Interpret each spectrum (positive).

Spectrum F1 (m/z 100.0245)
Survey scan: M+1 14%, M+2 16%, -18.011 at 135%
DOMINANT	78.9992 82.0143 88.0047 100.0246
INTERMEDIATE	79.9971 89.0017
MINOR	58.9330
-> No confident match or formula. Elutes at 0.9 min. Energy setting: 30.

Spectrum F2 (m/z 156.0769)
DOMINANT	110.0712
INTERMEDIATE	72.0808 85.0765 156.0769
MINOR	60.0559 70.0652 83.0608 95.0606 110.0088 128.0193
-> Level 3: C6H9N3O2 | [M+H]+ | histidine or isomer | NC(Cc1cnc[nH]1)C(=O)O. Class: Carboxylic acids and derivatives. Elutes at 0.9 min. Energy setting: 30.
Peaks:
  83.0608 C4H7N2+ loss of C2H3NO2
  95.0606 C5H7N2+ loss of CH3NO2
  110.0712 C5H8N3+ loss of CH2O2
  156.0769 precursor

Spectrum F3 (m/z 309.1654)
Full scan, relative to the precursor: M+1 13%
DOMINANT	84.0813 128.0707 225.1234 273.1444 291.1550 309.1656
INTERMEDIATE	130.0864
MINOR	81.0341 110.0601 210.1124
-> Neutral formula C12H24N2O7 ([M+H]+); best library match fructosyl-lysine, SMILES NC(CCCCNCC(=O)C(O)C(O)C(O)CO)C(=O)O. Belongs to Carboxylic acids and derivatives. Elutes at 0.9 min. Energy setting: 30.
Peaks:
  81.0341 C5H5O+
  84.0813 C5H10N+
  110.0601 C6H8NO+
  128.0707 C6H10NO2+
  130.0864 C6H12NO2+
  225.1234 C11H17N2O3+ loss of CH8O4
  273.1444 C12H21N2O5+ loss of 2 H2O
  291.1550 C12H23N2O6+ loss of H2O
  309.1656 precursor

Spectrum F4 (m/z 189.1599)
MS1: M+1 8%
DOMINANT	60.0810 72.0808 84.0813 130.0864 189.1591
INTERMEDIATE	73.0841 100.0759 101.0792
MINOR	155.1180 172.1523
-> Level 3: C9H20N2O2 | [M+H]+ | Nepsilon,nepsilon,nepsilon-trimethyllysine or isomer | O=C([O-])C(N)CCCC[N+](C)(C)C. Class: Carboxylic acids and derivatives. Elutes at 1.0 min. Energy setting: 30.
Peaks:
  60.0810 C3H10N+
  84.0813 C5H10N+
  130.0864 C6H12NO2+ loss of C3H9N
  189.1591 precursor

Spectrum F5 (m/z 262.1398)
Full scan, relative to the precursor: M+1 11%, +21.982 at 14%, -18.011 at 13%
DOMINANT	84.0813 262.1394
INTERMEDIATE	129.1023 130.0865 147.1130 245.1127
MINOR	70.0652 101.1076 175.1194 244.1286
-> Ion C10H20N3O5+, likely [M+H]+ of C10H19N3O5; structure open. Likely class: Carboxylic acids and derivatives. Elutes at 1.0 min. Energy setting: 30.
Peaks:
  70.0652 C4H8N+
  84.0813 C5H10N+
  101.1076 C5H13N2+
  129.1023 C6H13N2O+
  130.0865 C6H12NO2+
  147.1130 C6H15N2O2+
  244.1286 C10H18N3O4+ loss of H2O
  245.1127 C10H17N2O5+ loss of NH3
  262.1394 precursor
Ranked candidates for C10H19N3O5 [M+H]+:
  Aspartylysine, NCCCCC(NC(=O)CC(N)C(=O)O)C(=O)O, p=0.48
  Alpha-Aspartyl-lysine, NCCCCC(NC(=O)C(N)CC(=O)O)C(=O)O, p=0.03
  other, p=0.49

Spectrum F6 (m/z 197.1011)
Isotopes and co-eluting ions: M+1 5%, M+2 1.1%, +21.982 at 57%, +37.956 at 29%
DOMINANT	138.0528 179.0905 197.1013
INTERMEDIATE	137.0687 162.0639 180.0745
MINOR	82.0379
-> C6H14N4O2, seen as [M+Na]+. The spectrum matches Arginine, N=C(N)NCCCC(N)C(=O)O (MSI level 2). Class: Organic acids and derivatives / Carboxylic acids and derivatives. Elutes at 1.0 min. Energy setting: 30.
Peaks:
  137.0687 C5H10N2NaO+ loss of CH4N2O
  138.0528 C5H9NNaO2+ loss of CH5N3
  179.0905 C6H12N4NaO+ loss of H2O
  180.0745 C6H11N3NaO2+ loss of NH3
  197.1013 precursor

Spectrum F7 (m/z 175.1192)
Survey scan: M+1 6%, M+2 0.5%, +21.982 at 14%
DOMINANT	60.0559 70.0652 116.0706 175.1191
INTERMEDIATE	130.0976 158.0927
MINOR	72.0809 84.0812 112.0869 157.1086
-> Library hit: Arginine; C6H14N4O2; [M+H]+; O=C(O)C(N)CCCNC(=N)N. Compound class: Carboxylic acids and derivatives. Elutes at 1.0 min. Energy setting: 30.
Peaks:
  70.0652 C4H8N+
  72.0809 C4H10N+
  112.0869 C5H10N3+ loss of CH5NO2
  116.0706 C5H10NO2+ loss of CH5N3
  130.0976 C5H12N3O+ loss of CH3NO
  157.1086 C6H13N4O+ loss of H2O
  158.0927 C6H12N3O2+ loss of NH3
  175.1191 precursor

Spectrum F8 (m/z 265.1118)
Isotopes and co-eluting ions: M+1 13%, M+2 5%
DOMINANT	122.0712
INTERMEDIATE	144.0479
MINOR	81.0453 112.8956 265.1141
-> Ion formula C12H17N4OS+; adduct and structure open. Likely class: Diazines. Elutes at 1.0 min. Energy setting: 30.
Peaks:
  122.0712 C6H8N3+
  144.0479 C6H10NOS+
  265.1141 precursor

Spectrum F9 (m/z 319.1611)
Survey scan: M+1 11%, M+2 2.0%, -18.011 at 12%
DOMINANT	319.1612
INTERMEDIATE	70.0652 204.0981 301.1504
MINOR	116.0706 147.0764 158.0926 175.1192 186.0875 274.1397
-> Ion C12H23N4O6+, likely [M+H]+ of C12H22N4O6; structure open. Likely class: Carboxylic acids and derivatives. Elutes at 1.0 min. Energy setting: 30.
Peaks:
  70.0652 C4H8N+
  116.0706 C5H10NO2+
  147.0764 C5H11N2O3+
  158.0926 C6H12N3O2+
  175.1192 C6H15N4O2+
  186.0875 C7H12N3O3+
  204.0981 C7H14N3O4+
  274.1397 C11H20N3O5+ loss of CH3NO
  301.1504 C12H21N4O5+ loss of H2O
  319.1612 precursor
Ranked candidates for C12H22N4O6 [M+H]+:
  Imidazolone A, NC(CCCN=C1NC(=O)C(CC(O)C(O)CO)N1)C(=O)O, p=0.32
  NC1=NC(CC(O)C(O)CO)C(=O)N1CCCC(N)C(=O)O, p=0.09
  N=C1NC(=O)C(CC(O)C(O)CO)N1CCCC(N)C(=O)O, p=0.07
  CC1(O)NC(=NCCCC(N)C(=O)O)NC(C)(C(=O)O)C1O, p=0.04
  other, p=0.48

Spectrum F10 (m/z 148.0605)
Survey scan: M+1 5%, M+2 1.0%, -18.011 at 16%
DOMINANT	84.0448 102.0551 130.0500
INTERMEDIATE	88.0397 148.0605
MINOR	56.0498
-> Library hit: glutamic acid; C5H9NO4; [M+H]+; NC(CCC(=O)O)C(=O)O. Compound class: Carboxylic acids and derivatives. Elutes at 1.0 min. Energy setting: 30.
Peaks:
  56.0498 C3H6N+ loss of C2H4O4
  84.0448 C4H6NO+ loss of CH2O2 + H2O
  102.0551 C4H8NO2+ loss of CH2O2
  130.0500 C5H8NO3+ loss of H2O
  148.0605 precursor

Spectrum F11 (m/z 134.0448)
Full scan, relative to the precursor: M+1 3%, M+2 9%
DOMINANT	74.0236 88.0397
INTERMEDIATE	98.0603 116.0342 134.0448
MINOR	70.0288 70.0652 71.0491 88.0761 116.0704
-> Neutral formula C4H7NO4 ([M+H]+); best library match Aspartic acid, SMILES NC(CC(=O)O)C(=O)O. Class: Carboxylic acids and derivatives. Elutes at 1.1 min. Energy setting: 30.
Peaks:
  70.0288 C3H4NO+ loss of CH2O2 + H2O
  74.0236 C2H4NO2+ loss of C2H4O2
  88.0397 C3H6NO2+ loss of CH2O2
  116.0342 C4H6NO3+ loss of H2O
  134.0448 precursor

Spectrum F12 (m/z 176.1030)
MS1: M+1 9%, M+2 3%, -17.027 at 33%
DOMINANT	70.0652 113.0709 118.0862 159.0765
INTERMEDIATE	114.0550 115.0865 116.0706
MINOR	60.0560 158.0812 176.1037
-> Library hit: Citrulline; C6H13N3O3; [M+H]+; NC(=O)NCCCC(N)C(=O)O. Class: Organic acids and derivatives > Carboxylic acids and derivatives. Elutes at 1.1 min. Energy setting: 30.
Peaks:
  70.0652 C4H8N+
  113.0709 C5H9N2O+ loss of CH5NO2
  114.0550 C5H8NO2+ loss of CH6N2O
  115.0865 C5H11N2O+ loss of CH3NO2
  116.0706 C5H10NO2+ loss of CH4N2O
  118.0862 C5H12NO2+ loss of CH2N2O
  159.0765 C6H11N2O3+ loss of NH3
  176.1037 precursor

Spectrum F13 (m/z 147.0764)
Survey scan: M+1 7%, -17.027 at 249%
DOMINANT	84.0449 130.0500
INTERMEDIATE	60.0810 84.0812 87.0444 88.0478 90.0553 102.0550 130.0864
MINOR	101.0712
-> Glutamine, C5H10N2O3, [M+H]+, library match (level 2). SMILES N=C(O)CCC(N)C(=O)O. Compound class: Organic acids and derivatives > Carboxylic acids and derivatives. Elutes at 1.1 min. Energy setting: 30.
Peaks:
  84.0449 C4H6NO+ loss of CH5NO2
  101.0712 C4H9N2O+ loss of CH2O2
  102.0550 C4H8NO2+ loss of CH3NO
  130.0500 C5H8NO3+ loss of NH3

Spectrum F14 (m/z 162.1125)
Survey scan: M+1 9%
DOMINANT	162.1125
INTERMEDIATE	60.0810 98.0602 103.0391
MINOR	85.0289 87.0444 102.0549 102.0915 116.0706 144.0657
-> Ion formula C7H16NO3+; adduct and structure open. Elutes at 1.1 min. Energy setting: 30.
Peaks:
  60.0810 C3H10N+
  85.0289 C4H5O2+ loss of C3H11NO
  87.0444 C4H7O2+ loss of C3H9NO
  98.0602 C5H8NO+ loss of C2H8O2
  102.0549 C4H8NO2+ loss of C3H8O
  102.0915 C5H12NO+ loss of C2H4O2
  103.0391 C4H7O3+ loss of C3H9N
  116.0706 C5H10NO2+ loss of C2H6O
  162.1125 precursor

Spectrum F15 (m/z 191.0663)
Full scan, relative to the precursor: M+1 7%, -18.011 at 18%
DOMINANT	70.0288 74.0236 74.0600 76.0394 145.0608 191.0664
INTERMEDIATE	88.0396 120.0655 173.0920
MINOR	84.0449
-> Ion C6H11N2O5+, likely [M+H]+ of C6H10N2O5; structure open. Elutes at 1.1 min. Energy setting: 30.
Peaks:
  70.0288 C3H4NO+
  74.0236 C2H4NO2+
  74.0600 C3H8NO+
  76.0394 C2H6NO2+
  84.0449 C4H6NO+
  88.0396 C3H6NO2+
  120.0655 C4H10NO3+ loss of C2HNO2
  145.0608 C5H9N2O3+ loss of CH2O2
  191.0664 precursor
Ranked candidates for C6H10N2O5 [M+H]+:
  H-ASP(GLY-OH)-OH, NC(CC(=O)NCC(=O)O)C(=O)O, p=0.31
  NC(CC(=O)O)C(=O)NCC(=O)O, p=0.07
  other, p=0.62

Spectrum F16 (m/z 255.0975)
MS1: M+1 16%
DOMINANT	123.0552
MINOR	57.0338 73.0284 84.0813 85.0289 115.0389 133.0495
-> Putatively Nicotinamide riboside (C11H15N2O5, [M]+): OC1C(CO)OC([n+]2cccc(C(N)=O)c2)C1O. Class: Organic oxygen compounds / Organooxygen compounds. Elutes at 1.1 min. Energy setting: 30.
Peaks:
  57.0338 C3H5O+
  73.0284 C3H5O2+
  85.0289 C4H5O2+
  115.0389 C5H7O3+
  123.0552 C6H7N2O+
  133.0495 C5H9O4+

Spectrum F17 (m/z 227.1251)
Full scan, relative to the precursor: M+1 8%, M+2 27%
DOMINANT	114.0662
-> Ion formula C8H15N6O2+; adduct and structure open. Elutes at 1.1 min. Energy setting: 30.
Peaks:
  114.0662 C4H8N3O+

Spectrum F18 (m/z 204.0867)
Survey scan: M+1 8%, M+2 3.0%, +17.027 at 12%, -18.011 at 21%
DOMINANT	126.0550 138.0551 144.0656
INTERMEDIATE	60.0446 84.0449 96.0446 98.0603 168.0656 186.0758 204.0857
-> C8H15NO6, seen as [M+H-H2O]+. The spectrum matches N-acetylglucosamine, CC(O)=NC1C(O)OC(CO)C(O)C1O (MSI level 2). Ambiguous: N-Acetyl-D-Mannosamine (CC(=O)NC(C=O)C(O)C(O)C(O)CO) fits too. Belongs to Organooxygen compounds. Elutes at 1.1 min. Energy setting: 30.
Peaks:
  60.0446 C2H6NO+
  84.0449 C4H6NO+
  96.0446 C5H6NO+
  98.0603 C5H8NO+
  126.0550 C6H8NO2+ loss of C2H6O3
  138.0551 C7H8NO2+ loss of CH6O3
  144.0656 C6H10NO3+ loss of C2H4O2
  168.0656 C8H10NO3+ loss of 2 H2O
  186.0758 C8H12NO4+ loss of H2O
  204.0857 precursor

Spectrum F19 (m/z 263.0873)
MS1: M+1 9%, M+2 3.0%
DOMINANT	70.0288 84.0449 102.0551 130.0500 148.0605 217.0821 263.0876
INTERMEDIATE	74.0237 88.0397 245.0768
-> Ion formula C9H15N2O7+; adduct and structure open. Elutes at 1.1 min. Energy setting: 30.
Peaks:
  70.0288 C3H4NO+
  74.0237 C2H4NO2+
  84.0449 C4H6NO+
  88.0397 C3H6NO2+
  102.0551 C4H8NO2+
  130.0500 C5H8NO3+
  148.0605 C5H10NO4+
  217.0821 C8H13N2O5+ loss of CH2O2
  245.0768 C9H13N2O6+ loss of H2O
  263.0876 precursor

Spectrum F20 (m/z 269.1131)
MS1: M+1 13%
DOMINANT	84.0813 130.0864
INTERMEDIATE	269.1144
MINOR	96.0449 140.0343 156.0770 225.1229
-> Ion C12H17N2O5+, likely [M+H]+ of C12H16N2O5; structure open. Likely class: Carboxylic acids and derivatives. Elutes at 1.1 min. Energy setting: 30.
Peaks:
  84.0813 C5H10N+
  130.0864 C6H12NO2+
  140.0343 C6H6NO3+
  269.1144 precursor
Ranked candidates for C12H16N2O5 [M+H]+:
  NC(CCCCn1cc(C(=O)O)ccc1=O)C(=O)O, p=0.25
  NC(CCCCn1c(C(=O)O)cccc1=O)C(=O)O (in silico), p=0.03
  other, p=0.72

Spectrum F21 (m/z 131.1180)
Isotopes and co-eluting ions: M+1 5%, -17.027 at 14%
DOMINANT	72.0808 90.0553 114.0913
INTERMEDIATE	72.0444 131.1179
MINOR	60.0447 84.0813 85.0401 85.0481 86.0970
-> [M+H]+, C6H14N2O, N(CCCCN)C(C)=O, N-acetylputrescine [level 2]. Class: Organic acids and derivatives > Carboximidic acids and derivatives. Elutes at 1.1 min. Energy setting: 30.
Peaks:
  60.0447 C2H6NO+ loss of C4H9N
  72.0444 C3H6NO+ loss of C3H9N
  72.0808 C4H10N+ loss of C2H5NO
  84.0813 C5H10N+ loss of CH5NO
  86.0970 C5H12N+ loss of CH3NO
  114.0913 C6H12NO+ loss of NH3
  131.1179 precursor

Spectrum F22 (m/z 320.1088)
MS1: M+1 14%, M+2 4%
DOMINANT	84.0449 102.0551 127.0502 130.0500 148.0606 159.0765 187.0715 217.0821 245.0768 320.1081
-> Ion C11H18N3O8+, likely [M+H]+ of C11H17N3O8; structure open. Elutes at 1.1 min. Energy setting: 30.
Peaks:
  84.0449 C4H6NO+
  102.0551 C4H8NO2+
  127.0502 C5H7N2O2+
  130.0500 C5H8NO3+
  148.0606 C5H10NO4+
  159.0765 C6H11N2O3+
  187.0715 C7H11N2O4+
  217.0821 C8H13N2O5+
  245.0768 C9H13N2O6+ loss of C2H5NO2
  320.1081 precursor
Ranked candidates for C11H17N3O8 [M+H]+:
  Asp-Gly-Glu, NC(CC(=O)O)C(=O)NCC(=O)NC(CCC(=O)O)C(=O)O, p=0.26
  NC(CC(=O)NCC(=O)NC(CCC(=O)O)C(=O)O)C(=O)O (in silico), p=0.04
  other, p=0.70

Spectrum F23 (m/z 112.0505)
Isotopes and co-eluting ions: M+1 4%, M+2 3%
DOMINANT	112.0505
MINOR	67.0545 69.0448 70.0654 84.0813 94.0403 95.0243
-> Ion formula C4H6N3O+; adduct and structure open. Likely class: Diazines. Elutes at 1.1 min. Energy setting: 30.
Peaks:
  69.0448 C3H5N2+ loss of HNCO
  94.0403 C4H4N3+ loss of H2O
  95.0243 C4H3N2O+ loss of NH3
  112.0505 precursor

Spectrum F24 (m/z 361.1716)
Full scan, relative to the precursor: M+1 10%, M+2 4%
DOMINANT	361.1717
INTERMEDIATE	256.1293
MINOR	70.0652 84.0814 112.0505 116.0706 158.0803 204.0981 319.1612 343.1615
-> Ion C14H25N4O7+, likely [M+H]+ of C14H24N4O7; structure open. Likely class: Carboxylic acids and derivatives. Elutes at 1.1 min. Energy setting: 30.
Peaks:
  70.0652 C4H8N+
  84.0814 C5H10N+
  112.0505 C4H6N3O+
  116.0706 C5H10NO2+
  204.0981 C7H14N3O4+
  256.1293 C11H18N3O4+
  319.1612 C12H23N4O6+ loss of C2H2O
  343.1615 C14H23N4O6+ loss of H2O
  361.1717 precursor
Ranked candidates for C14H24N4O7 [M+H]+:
  CC(=O)NC(CCCN=C1NC(=O)C(CC(O)C(O)CO)N1)C(=O)O (in silico), p=0.20
  CC(=O)NC(CCCN=C1NC(C)(O)C(O)C(C)(C(=O)O)N1)C(=O)O, p=0.07
  other, p=0.73

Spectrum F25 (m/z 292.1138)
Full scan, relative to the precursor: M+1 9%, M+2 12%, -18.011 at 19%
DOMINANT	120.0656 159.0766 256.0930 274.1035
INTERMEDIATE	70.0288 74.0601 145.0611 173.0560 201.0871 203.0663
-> Ion C10H18N3O7+, likely [M+H]+ of C10H17N3O7; structure open. Elutes at 1.1 min. Energy setting: 30.
Peaks:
  70.0288 C3H4NO+
  74.0601 C3H8NO+
  120.0656 C4H10NO3+
  145.0611 C5H9N2O3+
  159.0766 C6H11N2O3+
  173.0560 C6H9N2O4+
  201.0871 C8H13N2O4+ loss of C2H5NO3
  203.0663 C7H11N2O5+ loss of C3H7NO2
  256.0930 C10H14N3O5+ loss of 2 H2O
  274.1035 C10H16N3O6+ loss of H2O
Ranked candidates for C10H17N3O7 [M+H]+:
  Asp-Gly-Thr, CC(O)C(NC(=O)CNC(=O)C(N)CC(=O)O)C(=O)O, p=0.11
  other, p=0.89

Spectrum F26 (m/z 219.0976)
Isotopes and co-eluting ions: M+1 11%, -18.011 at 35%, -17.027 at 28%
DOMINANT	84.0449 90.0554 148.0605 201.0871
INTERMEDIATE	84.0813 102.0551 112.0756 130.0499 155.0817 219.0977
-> Ion C8H15N2O5+, likely [M+H]+ of C8H14N2O5; structure open. Likely class: Carboxylic acids and derivatives. Elutes at 1.1 min. Energy setting: 30.
Peaks:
  84.0449 C4H6NO+
  84.0813 C5H10N+
  90.0554 C3H8NO2+
  102.0551 C4H8NO2+
  112.0756 C6H10NO+
  130.0499 C5H8NO3+ loss of C3H7NO2
  148.0605 C5H10NO4+ loss of C3H5NO
  155.0817 C7H11N2O2+ loss of CH2O2 + H2O
  201.0871 C8H13N2O4+ loss of H2O
  219.0977 precursor
Ranked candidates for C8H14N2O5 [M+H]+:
  Alanine glutamate, CC(N)C(=O)NC(CCC(=O)O)C(=O)O, p=0.47
  r-glutamyl alanine, CC(NC(=O)C(N)CCC(=O)O)C(=O)O, p=0.04
  other, p=0.49

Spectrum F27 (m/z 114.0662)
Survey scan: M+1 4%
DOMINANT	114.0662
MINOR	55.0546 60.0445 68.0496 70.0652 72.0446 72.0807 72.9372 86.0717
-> Ion formula C4H8N3O+; adduct and structure open. Likely class: Carboxylic acids and derivatives. May be an in-source fragment. Elutes at 1.1 min. Energy setting: 30.
Peaks:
  60.0445 C2H6NO+ loss of C2H2N2
  72.0446 C3H6NO+ loss of CH2N2
  86.0717 C3H8N3+ loss of CO
  114.0662 precursor

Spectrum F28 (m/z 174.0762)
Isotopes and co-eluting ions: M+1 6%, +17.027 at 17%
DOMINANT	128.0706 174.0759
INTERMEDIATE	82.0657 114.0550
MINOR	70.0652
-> Ion C7H12NO4+, likely [M+H]+ of C7H11NO4; structure open. Elutes at 1.1 min. Energy setting: 30.
Peaks:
  70.0652 C4H8N+
  82.0657 C5H8N+ loss of C2H4O4
  114.0550 C5H8NO2+ loss of C2H4O2
  128.0706 C6H10NO2+ loss of CH2O2
  174.0759 precursor

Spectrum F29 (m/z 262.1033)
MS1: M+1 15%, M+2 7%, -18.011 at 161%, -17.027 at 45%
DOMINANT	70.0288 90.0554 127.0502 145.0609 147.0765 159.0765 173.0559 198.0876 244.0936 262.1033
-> Ion C9H16N3O6+, likely [M+H]+ of C9H15N3O6; structure open. Elutes at 1.1 min. Energy setting: 30.
Peaks:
  70.0288 C3H4NO+
  90.0554 C3H8NO2+
  127.0502 C5H7N2O2+
  145.0609 C5H9N2O3+
  147.0765 C5H11N2O3+
  159.0765 C6H11N2O3+
  173.0559 C6H9N2O4+ loss of C3H7NO2
  198.0876 C8H12N3O3+ loss of CH2O2 + H2O
  244.0936 C9H14N3O5+ loss of H2O
  262.1033 precursor
Ranked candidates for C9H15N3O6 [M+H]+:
  CC(NC(=O)CNC(=O)CC(N)C(=O)O)C(=O)O (in silico), p=0.07
  Asp-Gly-Ala, CC(NC(=O)CNC(=O)C(N)CC(=O)O)C(=O)O, p=0.05
  other, p=0.88

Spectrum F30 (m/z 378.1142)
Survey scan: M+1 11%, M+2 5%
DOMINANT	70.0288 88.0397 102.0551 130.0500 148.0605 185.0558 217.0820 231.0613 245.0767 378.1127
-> Ion C13H20N3O10+, likely [M+H]+ of C13H19N3O10; structure open. Elutes at 1.1 min. Energy setting: 30.
Peaks:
  70.0288 C3H4NO+
  88.0397 C3H6NO2+
  102.0551 C4H8NO2+
  130.0500 C5H8NO3+
  148.0605 C5H10NO4+
  185.0558 C7H9N2O4+
  217.0820 C8H13N2O5+
  231.0613 C8H11N2O6+
  245.0767 C9H13N2O6+
  378.1127 precursor
Ranked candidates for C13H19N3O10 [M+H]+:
  Asp-Asp-Glu, NC(CC(=O)O)C(=O)NC(CC(=O)O)C(=O)NC(CCC(=O)O)C(=O)O, p=0.30
  Asp-Glu-Asp, NC(CC(=O)O)C(=O)NC(CCC(=O)O)C(=O)NC(CC(=O)O)C(=O)O, p=0.06
  Glu-Asp-Asp, NC(CCC(=O)O)C(=O)NC(CC(=O)O)C(=O)NC(CC(=O)O)C(=O)O, p=0.03
  other, p=0.61

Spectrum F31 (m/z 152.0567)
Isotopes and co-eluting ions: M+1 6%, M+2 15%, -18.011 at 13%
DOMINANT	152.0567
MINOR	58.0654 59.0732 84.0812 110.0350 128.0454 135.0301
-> Ion formula C5H6N5O+; adduct and structure open. Likely class: Imidazopyrimidines. Elutes at 1.1 min. Energy setting: 30.
Peaks:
  110.0350 C4H4N3O+ loss of CH2N2
  135.0301 C5H3N4O+ loss of NH3
  152.0567 precursor

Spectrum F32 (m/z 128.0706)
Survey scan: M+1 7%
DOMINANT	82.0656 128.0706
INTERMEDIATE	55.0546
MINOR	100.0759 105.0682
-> Ion formula C6H10NO2+; adduct and structure open. Elutes at 1.1 min. Energy setting: 30.
Peaks:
  55.0546 C4H7+ loss of C2H3NO2
  82.0656 C5H8N+ loss of CH2O2
  100.0759 C5H10NO+ loss of CO
  128.0706 precursor
Ranked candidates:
  O=C(O)C1=NCCCC1 as [M+H]+, p=0.16
  Isoguvacine, O=C(O)C1=CCNCC1 as [M+H]+, p=0.07
  O=C(O)C1CCC(O)CN1 as [M+H-H2O]+, p=0.04
  4-Methylene-proline, C=C1CNC(C(=O)O)C1 as [M+H]+, p=0.04
  other, p=0.69

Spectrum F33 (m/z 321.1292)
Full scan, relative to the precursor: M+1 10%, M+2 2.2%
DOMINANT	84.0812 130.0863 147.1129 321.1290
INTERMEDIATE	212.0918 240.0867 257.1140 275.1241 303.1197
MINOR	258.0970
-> Ion C12H21N2O8+, likely [M+H]+ of C12H20N2O8; structure open. Likely class: Carboxylic acids and derivatives. Elutes at 1.1 min. Energy setting: 30.
Peaks:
  84.0812 C5H10N+
  130.0863 C6H12NO2+
  147.1129 C6H15N2O2+
  212.0918 C10H14NO4+
  240.0867 C11H14NO5+ loss of CH7NO3
  257.1140 C11H17N2O5+ loss of CH2O2 + H2O
  258.0970 C11H16NO6+ loss of CH5NO2
  275.1241 C11H19N2O6+ loss of CH2O2
  303.1197 C12H19N2O7+ loss of H2O
  321.1290 precursor
Ranked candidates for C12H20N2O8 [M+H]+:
  NC(CCCCNC(=O)C(O)(CC(=O)O)CC(=O)O)C(=O)O, p=0.16
  NCCCCC(NC(=O)C(O)(CC(=O)O)CC(=O)O)C(=O)O (in silico), p=0.03
  NCCCCC(N)C(=O)OC(=O)CC(O)(CC(=O)O)C(=O)O, p=0.03
  NC(CCCCNC(=O)CC(O)(CC(=O)O)C(=O)O)C(=O)O (in silico), p=0.03
  other, p=0.75

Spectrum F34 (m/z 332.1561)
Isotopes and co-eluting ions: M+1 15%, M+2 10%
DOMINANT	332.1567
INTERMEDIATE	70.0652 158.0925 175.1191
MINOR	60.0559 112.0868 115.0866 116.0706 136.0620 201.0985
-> Ion C12H22N5O6+, likely [M+H]+ of C12H21N5O6; structure open. Elutes at 1.1 min. Energy setting: 30.
Peaks:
  70.0652 C4H8N+
  112.0868 C5H10N3+
  115.0866 C5H11N2O+
  116.0706 C5H10NO2+
  136.0620 C5H6N5+
  158.0925 C6H12N3O2+
  175.1191 C6H15N4O2+
  201.0985 C7H13N4O3+
  332.1567 precursor

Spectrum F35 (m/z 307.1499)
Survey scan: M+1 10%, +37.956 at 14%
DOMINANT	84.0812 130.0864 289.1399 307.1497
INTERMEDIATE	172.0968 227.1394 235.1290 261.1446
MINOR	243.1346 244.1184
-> Ion C12H23N2O7+, likely [M+H]+ of C12H22N2O7; structure open. Likely class: Carboxylic acids and derivatives. Elutes at 1.1 min. Energy setting: 30.
Peaks:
  84.0812 C5H10N+
  130.0864 C6H12NO2+
  172.0968 C8H14NO3+
  227.1394 C11H19N2O3+ loss of CH4O4
  235.1290 C9H19N2O5+ loss of C3H4O2
  243.1346 C11H19N2O4+ loss of CH2O2 + H2O
  244.1184 C11H18NO5+ loss of CH5NO2
  261.1446 C11H21N2O5+ loss of CH2O2
  289.1399 C12H21N2O6+ loss of H2O
  307.1497 precursor

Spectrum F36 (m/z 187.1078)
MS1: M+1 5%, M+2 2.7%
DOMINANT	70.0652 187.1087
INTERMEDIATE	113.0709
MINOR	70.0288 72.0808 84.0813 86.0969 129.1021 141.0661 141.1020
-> Ion C8H15N2O3+, likely [M+H]+ of C8H14N2O3; structure open. Likely class: Carboxylic acids and derivatives. Elutes at 1.1 min. Energy setting: 30.
Peaks:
  70.0652 C4H8N+
  84.0813 C5H10N+
  113.0709 C5H9N2O+ loss of C3H6O2
  141.0661 C6H9N2O2+ loss of C2H6O
  187.1087 precursor
Ranked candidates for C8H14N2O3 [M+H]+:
  H-pro-ala-oh, CC(NC(=O)C1CCCN1)C(=O)O, p=0.38
  other, p=0.62

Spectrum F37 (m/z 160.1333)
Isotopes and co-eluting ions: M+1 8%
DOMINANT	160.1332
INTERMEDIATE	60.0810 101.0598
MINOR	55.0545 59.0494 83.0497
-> Ion formula C8H18NO2+; adduct and structure open. Elutes at 1.2 min. Energy setting: 30.
Peaks:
  55.0545 C4H7+
  60.0810 C3H10N+
  83.0497 C5H7O+ loss of C3H11NO
  101.0598 C5H9O2+ loss of C3H9N
  160.1332 precursor

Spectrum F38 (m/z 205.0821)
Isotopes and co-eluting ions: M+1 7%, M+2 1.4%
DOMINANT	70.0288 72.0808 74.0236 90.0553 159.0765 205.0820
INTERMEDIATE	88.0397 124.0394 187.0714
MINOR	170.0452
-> Ion formula C7H13N2O5+; adduct and structure open. Elutes at 1.2 min. Energy setting: 30.
Peaks:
  70.0288 C3H4NO+
  72.0808 C4H10N+
  74.0236 C2H4NO2+
  88.0397 C3H6NO2+
  90.0553 C3H8NO2+
  124.0394 C6H6NO2+ loss of CH7NO3
  159.0765 C6H11N2O3+ loss of CH2O2
  170.0452 C7H8NO4+ loss of H2O + NH3
  187.0714 C7H11N2O4+ loss of H2O
  205.0820 precursor

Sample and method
Instrument: Thermo Q Exactive Orbitrap
Preparation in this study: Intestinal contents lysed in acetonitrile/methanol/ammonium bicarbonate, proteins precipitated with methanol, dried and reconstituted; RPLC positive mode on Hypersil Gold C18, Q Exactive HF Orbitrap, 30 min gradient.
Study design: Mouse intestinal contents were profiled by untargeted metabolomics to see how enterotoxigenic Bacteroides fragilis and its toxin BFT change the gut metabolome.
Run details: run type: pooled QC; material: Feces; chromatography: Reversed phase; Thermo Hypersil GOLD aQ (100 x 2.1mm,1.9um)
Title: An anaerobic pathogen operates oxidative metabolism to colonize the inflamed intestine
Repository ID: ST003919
